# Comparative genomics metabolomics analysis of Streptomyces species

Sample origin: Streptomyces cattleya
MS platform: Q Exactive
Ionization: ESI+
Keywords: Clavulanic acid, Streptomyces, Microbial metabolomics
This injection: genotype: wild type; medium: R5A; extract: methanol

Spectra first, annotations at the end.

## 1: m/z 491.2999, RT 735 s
{"mz": [491.2988, 473.2894, 285.2575, 271.2419, 145.1011, 135.1169, 133.1013, 131.0856, 123.1169, 121.1014, 119.0858, 109.1016, 107.0859, 105.0703, 95.0860, 93.0704, 91.0547, 81.0705], "rel": [999, 470, 445, 413, 503, 225, 267, 369, 252, 270, 291, 462, 324, 501, 541, 345, 228, 681], "assignment": ["precursor", "C28H41O6+ (loss of H2O)", "C21H33+", "C20H31+", "C11H13+", "C10H15+", "C10H13+", "C10H11+", "C9H15+", "C9H13+", "C9H11+", "C8H13+", "C8H11+", "C8H9+", "C7H11+", "C7H9+", "C7H7+", "C6H9+"]}
## 2: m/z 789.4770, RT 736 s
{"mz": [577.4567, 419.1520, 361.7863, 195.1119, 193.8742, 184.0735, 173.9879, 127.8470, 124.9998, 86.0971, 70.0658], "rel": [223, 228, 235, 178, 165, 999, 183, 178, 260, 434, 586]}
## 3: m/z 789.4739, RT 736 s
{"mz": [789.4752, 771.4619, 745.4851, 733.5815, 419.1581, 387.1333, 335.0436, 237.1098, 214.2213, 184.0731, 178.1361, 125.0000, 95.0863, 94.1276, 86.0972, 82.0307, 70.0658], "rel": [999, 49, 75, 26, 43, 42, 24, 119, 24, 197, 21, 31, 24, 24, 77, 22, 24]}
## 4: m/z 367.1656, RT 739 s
{"mz": [367.1653, 350.1385, 349.1541, 325.1545, 307.1438, 266.1174, 238.1224, 226.1226, 192.0654, 190.0862, 188.0707, 184.0757, 182.0813, 160.0757, 148.0756, 146.0601, 140.0706, 98.0605], "rel": [999, 30, 150, 39, 73, 73, 21, 109, 18, 41, 39, 31, 115, 246, 34, 36, 27, 30], "assignment": ["precursor", "C21H20NO4+ (loss of NH3)", "", "C19H21N2O3+ (loss of C2H2O)", "C19H19N2O2+ (loss of C2H4O2)", "C17H16NO2+", "C16H16NO+", "C15H16NO+", "C10H10NO3+", "C11H12NO2+", "C11H10NO2+", "C12H10NO+", "C9H12NO3+", "C10H10NO+", "C9H10NO+", "C9H8NO+", "C7H10NO2+", "C5H8NO+"]}
## 5: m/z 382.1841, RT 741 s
{"mz": [382.1846, 364.1737, 350.1588, 286.1292, 268.1185, 250.1072, 240.1227, 232.0966, 182.0812, 161.0794, 160.0757, 154.0500, 138.0917, 138.0189, 97.0653, 95.0861, 86.0969, 70.0659], "rel": [999, 203, 224, 125, 145, 143, 238, 247, 148, 193, 245, 608, 142, 148, 348, 126, 141, 206], "assignment": ["precursor", "", "", "C13H20NO6+ (loss of C6H8O)", "C13H18NO5+", "C13H16NO4+", "C12H18NO4+", "C13H14NO3+", "C9H12NO3+", "", "C10H10NO+", "C7H8NO3+", "C8H12NO+", "C6H4NO3+", "C6H9O+", "C7H11+", "C5H12N+", "C4H8N+"]}

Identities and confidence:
1 (491.2999): Ion formula probably C28H43O7+.
2 (789.4770): No confident match or formula.
3 (789.4739): Unknown.
4 (367.1656): Ion C21H23N2O4+, likely [M+H]+ of C21H22N2O4; structure open.
Structure candidates for C21H22N2O4 [M+H]+, most likely first: Speradine a, CC(=O)C1=C(O)C2C3C4C(=O)N(C)c5cccc(c54)CC3C(C)(C)N2C1=O 0.23 | not listed 0.77
5 (382.1841): Ion C19H28NO7+, likely [M+H]+ of C19H27NO7; structure open.
